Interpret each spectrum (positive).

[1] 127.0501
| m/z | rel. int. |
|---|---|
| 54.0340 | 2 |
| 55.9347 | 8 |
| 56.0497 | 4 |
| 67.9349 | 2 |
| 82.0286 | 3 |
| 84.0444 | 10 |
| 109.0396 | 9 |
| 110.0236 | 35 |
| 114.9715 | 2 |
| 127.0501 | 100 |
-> Level 2: Thymine | C5H6N2O2 | [M+H]+ | Cc1c[nH]c(=O)[nH]c1=O. Class: Organoheterocyclic compounds / Diazines. RT = 1.1 min.
Peak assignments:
127.0501: precursor
110.0236: C5H4NO2+
109.0396: C5H5N2O+
84.0444: C4H6NO+
82.0286: C4H4NO+
56.0497: C3H6N+
54.0340: C3H4N+

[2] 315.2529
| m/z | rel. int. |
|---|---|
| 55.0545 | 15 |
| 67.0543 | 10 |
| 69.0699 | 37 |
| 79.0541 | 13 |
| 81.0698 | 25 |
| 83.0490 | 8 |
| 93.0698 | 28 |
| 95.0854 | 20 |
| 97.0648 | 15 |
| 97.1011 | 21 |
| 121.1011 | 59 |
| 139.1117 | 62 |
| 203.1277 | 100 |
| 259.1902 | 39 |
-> Neutral formula C18H34O4 ([M+H]+); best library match Dibutyl sebacate, SMILES CCCCOC(=O)CCCCCCCCC(=O)OCCCC. No standard was run, so an isomer is possible. Class: Lipids and lipid-like molecules / Fatty Acyls. RT = 1.1 min.
Peak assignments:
259.1902: C14H27O4+ (*OC(=O)CCCCCCCCC(=O)OCCCC)
203.1277: C10H19O4+
139.1117: C9H15O+
121.1011: C9H13+
97.1011: C7H13+
97.0648: C6H9O+
95.0854: C7H11+
93.0698: C7H9+
83.0490: C5H7O+
81.0698: C6H9+
79.0541: C6H7+
69.0699: C5H9+
67.0543: C5H7+
55.0545: C4H7+

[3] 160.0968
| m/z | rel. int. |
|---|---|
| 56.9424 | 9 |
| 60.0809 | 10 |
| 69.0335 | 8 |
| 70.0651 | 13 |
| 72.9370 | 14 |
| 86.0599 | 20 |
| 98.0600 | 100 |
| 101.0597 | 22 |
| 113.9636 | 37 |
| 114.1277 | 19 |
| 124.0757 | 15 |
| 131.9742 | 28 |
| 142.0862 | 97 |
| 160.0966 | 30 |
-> Ion C7H14NO3+, likely [M+H]+ of C7H13NO3; structure open. RT = 1.1 min.
Peak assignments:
160.0966: precursor
142.0862: C7H12NO2+
124.0757: C7H10NO+
101.0597: C5H9O2+
98.0600: C5H8NO+
86.0599: C4H8NO+
70.0651: C4H8N+
69.0335: C4H5O+
60.0809: C3H10N+
Possible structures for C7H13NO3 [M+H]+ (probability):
1-(2,3-dihydroxypropyl)pyrrolidin-2-one, O=C1CCCN1CC(O)CO (in silico) (0.12)
something else (0.88)

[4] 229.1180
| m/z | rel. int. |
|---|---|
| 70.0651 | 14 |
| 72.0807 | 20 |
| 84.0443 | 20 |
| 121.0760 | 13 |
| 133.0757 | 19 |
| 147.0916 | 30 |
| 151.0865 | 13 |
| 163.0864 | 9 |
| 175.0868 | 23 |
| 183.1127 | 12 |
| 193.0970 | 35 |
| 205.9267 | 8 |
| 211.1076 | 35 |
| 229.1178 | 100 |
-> Ion C10H17N2O4+, likely [M+H]+ of C10H16N2O4; structure open. Likely class: Diazines. RT = 1.1 min.
Peak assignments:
229.1178: precursor
211.1076: C10H15N2O3+
193.0970: C10H13N2O2+
183.1127: C9H15N2O2+
175.0868: C10H11N2O+
163.0864: C9H11N2O+
151.0865: C8H11N2O+
147.0916: C9H11N2+
133.0757: C8H9N2+
121.0760: C7H9N2+
84.0443: C4H6NO+
72.0807: C4H10N+
70.0651: C4H8N+
Possible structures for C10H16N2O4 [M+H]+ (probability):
1-(5,6-dimethylpyrazin-2-yl)butane-1,2,3,4-tetrol, Cc1ncc(C(O)C(O)C(O)CO)nc1C (0.07)
OCC(O)Cc1cnc(CC(O)CO)cn1 (in silico) (0.03)
something else (0.90)

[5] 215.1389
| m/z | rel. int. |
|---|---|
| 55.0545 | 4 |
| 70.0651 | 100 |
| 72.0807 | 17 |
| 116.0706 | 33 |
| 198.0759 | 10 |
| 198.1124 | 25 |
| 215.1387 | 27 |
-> Ion C10H19N2O3+, likely [M+H]+ of C10H18N2O3; structure open. Likely class: Carboxylic acids and derivatives. RT = 1.1 min.
Peak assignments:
215.1387: precursor
198.1124: C10H16NO3+
116.0706: C5H10NO2+
72.0807: C4H10N+
70.0651: C4H8N+
55.0545: C4H7+
Possible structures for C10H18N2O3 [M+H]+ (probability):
1-(5-aminopentanoyl)pyrrolidine-2-carboxylic acid, NCCCCC(=O)N1CCCC1C(=O)O (in silico) (0.19)
something else (0.81)

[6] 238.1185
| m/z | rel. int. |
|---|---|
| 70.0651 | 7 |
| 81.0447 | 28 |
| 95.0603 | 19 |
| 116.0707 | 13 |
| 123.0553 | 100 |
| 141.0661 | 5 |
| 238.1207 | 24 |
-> Ion C11H16N3O3+, likely [M+H]+ of C11H15N3O3; structure open. Likely class: Carboxylic acids and derivatives. RT = 1.1 min.
Peak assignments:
238.1207: precursor
141.0661: C6H9N2O2+
123.0553: C6H7N2O+
116.0707: C5H10NO2+
95.0603: C5H7N2+
81.0447: C4H5N2+
70.0651: C4H8N+
Possible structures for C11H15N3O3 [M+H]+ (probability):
O=C(O)C1CCCN1C(=O)CCc1c[nH]cn1 (in silico) (0.21)
something else (0.79)

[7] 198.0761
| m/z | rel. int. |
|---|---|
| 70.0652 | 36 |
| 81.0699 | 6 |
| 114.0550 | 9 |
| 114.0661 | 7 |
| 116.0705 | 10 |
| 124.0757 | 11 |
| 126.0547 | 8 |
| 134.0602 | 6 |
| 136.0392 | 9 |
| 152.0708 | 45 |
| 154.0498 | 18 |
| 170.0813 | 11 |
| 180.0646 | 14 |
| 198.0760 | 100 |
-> Composition C9H12NO4+; not identified further. RT = 1.1 min.
Peak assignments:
198.0760: precursor
180.0646: C9H10NO3+
170.0813: C8H12NO3+
154.0498: C7H8NO3+
152.0708: C8H10NO2+
136.0392: C7H6NO2+
134.0602: C8H8NO+
126.0547: C6H8NO2+
124.0757: C7H10NO+
116.0705: C5H10NO2+
114.0550: C5H8NO2+
81.0699: C6H9+
70.0652: C4H8N+

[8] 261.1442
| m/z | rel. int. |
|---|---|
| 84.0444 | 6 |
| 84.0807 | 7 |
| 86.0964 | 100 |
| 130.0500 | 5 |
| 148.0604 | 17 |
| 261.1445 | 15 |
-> Neutral formula C11H20N2O5 ([M+H]+); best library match Leu-Glu, SMILES CC(C)CC(N)C(=O)NC(CCC(=O)O)C(=O)O. Alternative with the same formula: Isoleucylglutamate (CCC(C)C(N)C(=O)NC(CCC(=O)O)C(=O)O). RT = 1.1 min.
Peak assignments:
261.1445: precursor
148.0604: C5H10NO4+
130.0500: C5H8NO3+
86.0964: C5H12N+
84.0807: C5H10N+
84.0444: C4H6NO+

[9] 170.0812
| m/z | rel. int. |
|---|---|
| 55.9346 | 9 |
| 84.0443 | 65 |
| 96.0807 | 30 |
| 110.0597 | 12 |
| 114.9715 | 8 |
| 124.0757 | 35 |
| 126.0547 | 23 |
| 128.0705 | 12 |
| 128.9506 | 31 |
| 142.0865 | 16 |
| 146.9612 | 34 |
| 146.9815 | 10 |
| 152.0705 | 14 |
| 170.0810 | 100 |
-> Composition C8H12NO3+; not identified further. Possibly formed in the source. RT = 1.1 min.
Peak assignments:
170.0810: precursor
152.0705: C8H10NO2+
142.0865: C7H12NO2+
128.0705: C6H10NO2+
126.0547: C6H8NO2+
124.0757: C7H10NO+
110.0597: C6H8NO+
96.0807: C6H10N+
84.0443: C4H6NO+

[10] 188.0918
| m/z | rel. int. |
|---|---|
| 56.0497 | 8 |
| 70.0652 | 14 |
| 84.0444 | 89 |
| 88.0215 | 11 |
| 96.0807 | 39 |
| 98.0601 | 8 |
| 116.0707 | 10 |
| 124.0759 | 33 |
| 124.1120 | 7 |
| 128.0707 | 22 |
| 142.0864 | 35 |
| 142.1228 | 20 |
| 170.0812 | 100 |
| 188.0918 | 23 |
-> Ion C8H14NO4+, likely [M+H]+ of C8H13NO4; structure open. RT = 1.1 min.
Peak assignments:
188.0918: precursor
170.0812: C8H12NO3+
142.0864: C7H12NO2+
128.0707: C6H10NO2+
124.0759: C7H10NO+
116.0707: C5H10NO2+
98.0601: C5H8NO+
96.0807: C6H10N+
84.0444: C4H6NO+
70.0652: C4H8N+
56.0497: C3H6N+

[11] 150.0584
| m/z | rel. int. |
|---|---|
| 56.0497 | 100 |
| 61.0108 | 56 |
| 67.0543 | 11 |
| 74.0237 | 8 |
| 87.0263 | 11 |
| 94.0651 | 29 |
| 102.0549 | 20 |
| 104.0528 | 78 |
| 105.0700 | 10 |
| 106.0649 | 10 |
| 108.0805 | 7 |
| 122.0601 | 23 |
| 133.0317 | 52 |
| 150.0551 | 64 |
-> [M+H]+ of Methionine (C5H11NO2S); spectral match. CSCCC(N)C(=O)O. RT = 1.1 min.
Peak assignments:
133.0317: C5H9O2S+
104.0528: C4H10NS+
102.0549: C4H8NO2+
87.0263: C4H7S+
74.0237: C2H4NO2+
61.0108: C2H5S+
56.0497: C3H6N+

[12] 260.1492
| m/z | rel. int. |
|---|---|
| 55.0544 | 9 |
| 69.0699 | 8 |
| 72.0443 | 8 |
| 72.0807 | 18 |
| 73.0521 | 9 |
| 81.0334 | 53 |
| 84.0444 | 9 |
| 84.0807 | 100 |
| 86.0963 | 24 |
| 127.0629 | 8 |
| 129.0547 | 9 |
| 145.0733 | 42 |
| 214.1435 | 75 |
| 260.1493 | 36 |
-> Composition C12H22NO5+; not identified further. Likely class: Carboxylic acids and derivatives. RT = 1.1 min.
Peak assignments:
260.1493: precursor
214.1435: C11H20NO3+
129.0547: C6H9O3+
86.0963: C5H12N+
84.0807: C5H10N+
84.0444: C4H6NO+
81.0334: C5H5O+
72.0807: C4H10N+
72.0443: C3H6NO+
69.0699: C5H9+
55.0544: C4H7+

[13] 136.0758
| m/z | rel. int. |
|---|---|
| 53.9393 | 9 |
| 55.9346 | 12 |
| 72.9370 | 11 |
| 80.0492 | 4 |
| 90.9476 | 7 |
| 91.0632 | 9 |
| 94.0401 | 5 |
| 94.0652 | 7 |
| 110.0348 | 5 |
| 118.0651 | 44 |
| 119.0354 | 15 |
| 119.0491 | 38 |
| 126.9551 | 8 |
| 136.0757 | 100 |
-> Composition C8H10NO+; not identified further. Possibly formed in the source. RT = 1.1 min.
Peak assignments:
136.0757: precursor
119.0491: C8H7O+
118.0651: C8H8N+
94.0652: C6H8N+
80.0492: C5H6N+

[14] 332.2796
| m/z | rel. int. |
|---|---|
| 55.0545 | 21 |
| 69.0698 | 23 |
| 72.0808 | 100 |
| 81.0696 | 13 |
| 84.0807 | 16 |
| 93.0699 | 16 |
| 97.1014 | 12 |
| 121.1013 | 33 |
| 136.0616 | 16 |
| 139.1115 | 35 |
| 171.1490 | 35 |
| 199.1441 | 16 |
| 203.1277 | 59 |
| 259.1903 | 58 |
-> Composition C18H38NO4+; not identified further. Likely class: Fatty Acyls. RT = 1.2 min.
Peak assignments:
259.1903: C14H27O4+
203.1277: C10H19O4+
139.1115: C9H15O+
121.1013: C9H13+
97.1014: C7H13+
93.0699: C7H9+
81.0696: C6H9+
69.0698: C5H9+
55.0545: C4H7+

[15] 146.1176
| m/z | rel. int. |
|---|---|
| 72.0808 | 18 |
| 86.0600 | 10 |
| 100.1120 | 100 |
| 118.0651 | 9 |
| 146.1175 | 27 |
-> Composition C7H16NO2+; not identified further. Likely class: Carboxylic acids and derivatives. RT = 1.2 min.
Peak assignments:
146.1175: precursor
100.1120: C6H14N+
86.0600: C4H8NO+
72.0808: C4H10N+

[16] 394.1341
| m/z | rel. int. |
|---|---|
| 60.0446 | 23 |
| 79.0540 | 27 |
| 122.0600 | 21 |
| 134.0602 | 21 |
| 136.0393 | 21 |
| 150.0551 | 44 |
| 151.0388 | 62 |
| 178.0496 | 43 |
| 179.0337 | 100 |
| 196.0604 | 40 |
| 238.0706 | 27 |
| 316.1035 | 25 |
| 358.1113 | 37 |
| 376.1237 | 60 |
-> Composition C15H24NO11+; not identified further. RT = 1.2 min.
Peak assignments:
376.1237: C15H22NO10+
316.1035: C13H18NO8+
196.0604: C9H10NO4+
179.0337: C9H7O4+
178.0496: C9H8NO3+
151.0388: C8H7O3+
150.0551: C8H8NO2+
136.0393: C7H6NO2+
134.0602: C8H8NO+
122.0600: C7H8NO+
79.0540: C6H7+
60.0446: C2H6NO+

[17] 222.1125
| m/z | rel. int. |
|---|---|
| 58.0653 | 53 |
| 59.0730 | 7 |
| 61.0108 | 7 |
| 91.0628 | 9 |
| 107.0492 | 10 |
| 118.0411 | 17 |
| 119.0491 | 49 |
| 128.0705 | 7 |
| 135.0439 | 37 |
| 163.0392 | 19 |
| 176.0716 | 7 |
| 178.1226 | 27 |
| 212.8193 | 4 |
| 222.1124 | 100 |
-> Composition C12H16NO3+; not identified further. RT = 1.2 min.
Peak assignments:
222.1124: precursor
178.1226: C11H16NO+
163.0392: C9H7O3+
135.0439: C8H7O2+
128.0705: C6H10NO2+
119.0491: C8H7O+
118.0411: C8H6O+•
107.0492: C7H7O+
58.0653: C3H8N+

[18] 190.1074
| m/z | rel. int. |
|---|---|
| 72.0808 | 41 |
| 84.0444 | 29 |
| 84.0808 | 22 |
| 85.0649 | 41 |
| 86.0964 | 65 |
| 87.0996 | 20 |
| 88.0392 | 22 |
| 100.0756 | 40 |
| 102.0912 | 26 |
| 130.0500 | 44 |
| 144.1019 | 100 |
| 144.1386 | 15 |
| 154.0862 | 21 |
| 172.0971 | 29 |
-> Composition C8H16NO4+; not identified further. Likely class: Carboxylic acids and derivatives. RT = 1.2 min.
Peak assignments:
172.0971: C8H14NO3+
154.0862: C8H12NO2+
144.1019: C7H14NO2+
130.0500: C5H8NO3+
102.0912: C5H12NO+
100.0756: C5H10NO+
88.0392: C3H6NO2+
86.0964: C5H12N+
85.0649: C5H9O+
84.0808: C5H10N+
84.0444: C4H6NO+
72.0808: C4H10N+

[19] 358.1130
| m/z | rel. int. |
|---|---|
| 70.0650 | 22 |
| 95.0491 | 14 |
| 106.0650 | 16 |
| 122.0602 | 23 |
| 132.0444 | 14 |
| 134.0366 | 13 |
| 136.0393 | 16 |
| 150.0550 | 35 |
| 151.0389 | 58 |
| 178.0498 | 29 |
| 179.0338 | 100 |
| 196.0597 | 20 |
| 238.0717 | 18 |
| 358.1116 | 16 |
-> Composition C15H20NO9+; not identified further. Likely class: Carboxylic acids and derivatives. RT = 1.3 min.
Peak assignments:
358.1116: precursor
238.0717: C11H12NO5+
196.0597: C9H10NO4+
179.0338: C9H7O4+
178.0498: C9H8NO3+
151.0389: C8H7O3+
150.0550: C8H8NO2+
136.0393: C7H6NO2+
134.0366: C8H6O2+•
132.0444: C8H6NO+
122.0602: C7H8NO+
106.0650: C7H8N+
95.0491: C6H7O+
70.0650: C4H8N+

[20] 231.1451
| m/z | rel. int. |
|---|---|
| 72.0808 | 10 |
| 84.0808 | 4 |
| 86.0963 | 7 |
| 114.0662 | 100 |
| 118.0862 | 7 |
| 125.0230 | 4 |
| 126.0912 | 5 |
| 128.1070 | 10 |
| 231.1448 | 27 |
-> Ion C9H19N4O3+, likely [M+H]+ of C9H18N4O3; structure open. Likely class: Carboxylic acids and derivatives. RT = 1.3 min.
Peak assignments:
231.1448: precursor
128.1070: C7H14NO+
126.0912: C7H12NO+
125.0230: C6H5O3+
118.0862: C5H12NO2+
114.0662: C4H8N3O+
86.0963: C5H12N+
84.0808: C5H10N+
72.0808: C4H10N+
Possible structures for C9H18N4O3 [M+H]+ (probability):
CC(C)C(NC(=O)CN(C)C(=N)N)C(=O)O (0.30)
CC(NC(=N)N)C(=O)NC(C(=O)O)C(C)C (in silico) (0.07)
something else (0.63)

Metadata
Species: Mus musculus
Instrument: Q Exactive
Extract: 70% methanol
Material: feces
Genotype: heterozygous Baat knockout
Data set: BAAT knockout mouse metabolome
Keywords: Mouse, bile acid, BAAT
